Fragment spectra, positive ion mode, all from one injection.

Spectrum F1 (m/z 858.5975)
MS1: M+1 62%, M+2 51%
Peak: 737.1165 / 32
Peak: 721.7546 / 27
Peak: 504.0058 / 27
Peak: 502.3288 / 33
Peak: 264.7418 / 27
Peak: 220.0249 / 25
Peak: 184.0740 / 1000 [C5H15NO4P+]
Peak: 125.0001 / 28
Peak: 91.9559 / 37
Peak: 91.9497 / 174
Peak: 86.0968 / 33
-> Level 3: PC 42:8 | C50H84NO8P | [M+H]+. It comes off at 9.1 min. Collision energy 27.5.

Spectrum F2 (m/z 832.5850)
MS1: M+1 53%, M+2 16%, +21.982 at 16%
Peak: 184.0740 / 1000 [C5H15NO4P+]
Peak: 86.0967 / 42 [C5H12N+]
-> Likely formula C48H82NO8P ([M+H]+, ion C48H83NO8P+). Likely class: Glycerophospholipids. Confidence 1.00. It comes off at 8.8 min. Collision energy 27.5.

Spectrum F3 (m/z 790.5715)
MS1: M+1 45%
Peak: 184.0740 / 1000 [C5H15NO4P+]
Peak: 91.9488 / 24
Peak: 86.0967 / 50 [C5H12N+]
-> Level 3: PC O-38:7 | C46H80NO7P | [M+H]+. It comes off at 9.3 min. Collision energy 27.5.

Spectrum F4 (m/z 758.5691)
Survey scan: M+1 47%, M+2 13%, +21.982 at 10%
Peak: 184.0740 / 1000 [C5H15NO4P+]
Peak: 91.9510 / 23
Peak: 86.0966 / 35
-> Lipid PC 34:2 (C42H80NO8P, [M+H]+); chains and positions are not fixed. Confidence 0.99. It comes off at 9.4 min. Collision energy 27.5.

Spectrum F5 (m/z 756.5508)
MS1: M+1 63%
Peak: 554.3034 / 35
Peak: 313.0908 / 33
Peak: 184.0740 / 1000 [C5H15NO4P+]
Peak: 91.9544 / 114
Peak: 91.9482 / 58
Peak: 86.0967 / 54 [C5H12N+]
-> phosphatidylcholine; PC 34:3; C42H78NO8P; [M+H]+. Sum composition; the individual chains are not resolved. It comes off at 9.4 min. Collision energy 27.5.

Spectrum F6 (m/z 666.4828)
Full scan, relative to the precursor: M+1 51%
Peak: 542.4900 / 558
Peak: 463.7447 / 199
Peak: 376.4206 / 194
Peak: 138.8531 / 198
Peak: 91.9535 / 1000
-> No confident match or formula. It comes off at 8.6 min. Collision energy 27.5.

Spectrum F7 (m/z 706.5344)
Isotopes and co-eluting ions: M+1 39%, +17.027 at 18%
Peak: 185.0782 / 22
Peak: 184.0741 / 1000 [C5H15NO4P+]
Peak: 91.9534 / 71
Peak: 86.0971 / 29
-> PC 30:0, C38H76NO8P, [M+H]+; phosphatidylcholine by its class-specific fragments. Only the total of carbons and double bonds is known. It comes off at 9.0 min. Collision energy 27.5.

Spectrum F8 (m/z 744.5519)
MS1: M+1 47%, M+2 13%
Peak: 184.0740 / 1000 [C5H15NO4P+]
Peak: 86.0967 / 37
-> Likely formula C41H78NO8P ([M+H]+, ion C41H79NO8P+). Likely class: Glycerophospholipids. Confidence 1.00. It comes off at 8.5 min. Collision energy 27.5.

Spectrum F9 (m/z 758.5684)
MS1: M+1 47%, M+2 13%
Peak: 184.0742 / 1000 [C5H15NO4P+]
Peak: 86.0967 / 33
-> Lipid PC 34:2 (C42H80NO8P, [M+H]+); chains and positions are not fixed. Confidence 0.99. It comes off at 9.0 min. Collision energy 27.5.

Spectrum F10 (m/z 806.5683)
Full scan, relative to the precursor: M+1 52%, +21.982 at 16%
Peak: 184.0741 / 1000 [C5H15NO4P+]
Peak: 86.0967 / 39
-> Lipid PC 38:6 (C46H80NO8P, [M+H]+); chains and positions are not fixed. Confidence 0.97. It comes off at 8.7 min. Collision energy 27.5.

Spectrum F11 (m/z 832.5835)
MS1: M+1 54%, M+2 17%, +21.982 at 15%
Peak: 184.0741 / 1000 [C5H15NO4P+]
Peak: 86.0967 / 49 [C5H12N+]
-> [M+H]+ of PC 40:7, C48H82NO8P (rule-based lipid annotation). Only the total of carbons and double bonds is known. It comes off at 8.4 min. Collision energy 27.5.

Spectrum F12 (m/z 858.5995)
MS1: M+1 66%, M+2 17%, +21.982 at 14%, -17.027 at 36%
Peak: 184.0740 / 1000 [C5H15NO4P+]
Peak: 91.9531 / 26
Peak: 86.0967 / 42 [C5H12N+]
-> PC 42:8, C50H84NO8P, [M+H]+; phosphatidylcholine by its class-specific fragments. It comes off at 8.7 min. Collision energy 27.5.

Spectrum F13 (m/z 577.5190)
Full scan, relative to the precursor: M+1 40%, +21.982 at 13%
Peak: 577.5200 / 1000 [C37H69O4+ precursor]
Peak: 527.4540 / 116
Peak: 376.2137 / 102
Peak: 265.2527 / 156 [C18H33O+]
Peak: 247.2425 / 181 [C18H31+]
Peak: 239.2377 / 269 [C16H31O+]
Peak: 149.1333 / 136 [C11H17+]
Peak: 135.1176 / 265 [C10H15+]
Peak: 123.1173 / 303 [C9H15+]
Peak: 121.1016 / 248 [C9H13+]
Peak: 111.1175 / 195 [C8H15+]
Peak: 109.1020 / 643 [C8H13+]
Peak: 109.0660 / 115 [C7H9O+]
Peak: 107.0855 / 123 [C8H11+]
Peak: 97.1011 / 491 [C7H13+]
Peak: 95.0860 / 992 [C7H11+]
Peak: 93.0699 / 136 [C7H9+]
Peak: 91.9833 / 110
Peak: 91.9548 / 232
Peak: 91.9489 / 203
Peak: 85.1015 / 551 [C6H13+]
Peak: 83.0858 / 669 [C6H11+]
Peak: 81.0702 / 701 [C6H9+]
Peak: 71.0858 / 691 [C5H11+]
Peak: 69.0703 / 587 [C5H9+]
Peak: 67.0546 / 451 [C5H7+]
Peak: 57.0704 / 805 [C4H9+]
Peak: 55.0547 / 128 [C4H7+]
-> Tentative composition C37H69O4+. It comes off at 9.5 min. Collision energy 27.5.

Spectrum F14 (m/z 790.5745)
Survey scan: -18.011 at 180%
Peak: 535.1188 / 38
Peak: 278.7097 / 35
Peak: 184.0741 / 1000 [C5H15NO4P+]
Peak: 155.0584 / 36
Peak: 91.9542 / 74
Peak: 91.9482 / 85
Peak: 86.0971 / 36
Peak: 80.0874 / 33
-> ether phosphatidylcholine; PC O-38:7; C46H80NO7P; [M+H]+. Only the total of carbons and double bonds is known. It comes off at 8.5 min. Collision energy 27.5.

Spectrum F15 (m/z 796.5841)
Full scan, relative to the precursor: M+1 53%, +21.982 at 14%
Peak: 184.0740 / 1000 [C5H15NO4P+]
Peak: 86.0967 / 45 [C5H12N+]
-> Tentative composition C45H83NO8P+. It comes off at 9.5 min. Collision energy 27.5.

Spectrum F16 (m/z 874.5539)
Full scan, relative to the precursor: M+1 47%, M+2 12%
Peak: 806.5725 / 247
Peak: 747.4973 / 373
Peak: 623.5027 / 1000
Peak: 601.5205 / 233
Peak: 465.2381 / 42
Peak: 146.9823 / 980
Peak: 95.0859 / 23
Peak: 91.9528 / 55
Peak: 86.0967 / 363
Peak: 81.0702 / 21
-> No confident match or formula. It comes off at 9.5 min. Collision energy 27.5.

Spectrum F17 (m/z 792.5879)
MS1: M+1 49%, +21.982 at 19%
Peak: 184.0741 / 1000 [C5H15NO4P+]
Peak: 86.0967 / 54 [C5H12N+]
-> Lipid: PC O-38:6 (C46H82NO7P, [M+H]+). Sum composition; the individual chains are not resolved. It comes off at 8.8 min. Collision energy 27.5.

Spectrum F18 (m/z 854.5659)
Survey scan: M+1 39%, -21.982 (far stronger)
Peak: 795.4942 / 95 [C45H73NaO8P+ (loss of C3H9N)]
Peak: 671.5032 / 1000
Peak: 649.5217 / 124
Peak: 611.2564 / 25
Peak: 513.2383 / 55 [C27H39NaO6P+]
Peak: 410.0352 / 33
Peak: 381.8821 / 24
Peak: 312.1569 / 25
Peak: 276.7832 / 25
Peak: 222.7713 / 25
Peak: 197.0455 / 25
Peak: 184.0734 / 44
Peak: 146.9823 / 702 [C2H5NaO4P+]
Peak: 93.0707 / 26
Peak: 91.9501 / 106
Peak: 86.0967 / 391 [C5H12N+]
Peak: 81.0702 / 31
Peak: 69.0703 / 29
-> Likely formula C48H82NO8P ([M+Na]+, ion C48H82NNaO8P+). Likely class: Glycerophospholipids. Confidence 0.93. It comes off at 8.5 min. Collision energy 27.5.

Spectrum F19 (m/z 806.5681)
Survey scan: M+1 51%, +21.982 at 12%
Peak: 184.0741 / 1000 [C5H15NO4P+]
Peak: 86.0967 / 47 [C5H12N+]
-> Lipid PC 38:6 (C46H80NO8P, [M+H]+); chains and positions are not fixed. Confidence 0.96. It comes off at 8.3 min. Collision energy 27.5.

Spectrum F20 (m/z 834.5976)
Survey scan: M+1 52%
Peak: 184.0740 / 1000 [C5H15NO4P+]
Peak: 86.0966 / 46 [C5H12N+]
-> PC 40:6, C48H84NO8P, [M+H]+; phosphatidylcholine by its class-specific fragments. It comes off at 9.2 min. Collision energy 27.5.

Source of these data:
MS platform: Thermo Q Exactive Orbitrap
Run type: pooled QC
Sample: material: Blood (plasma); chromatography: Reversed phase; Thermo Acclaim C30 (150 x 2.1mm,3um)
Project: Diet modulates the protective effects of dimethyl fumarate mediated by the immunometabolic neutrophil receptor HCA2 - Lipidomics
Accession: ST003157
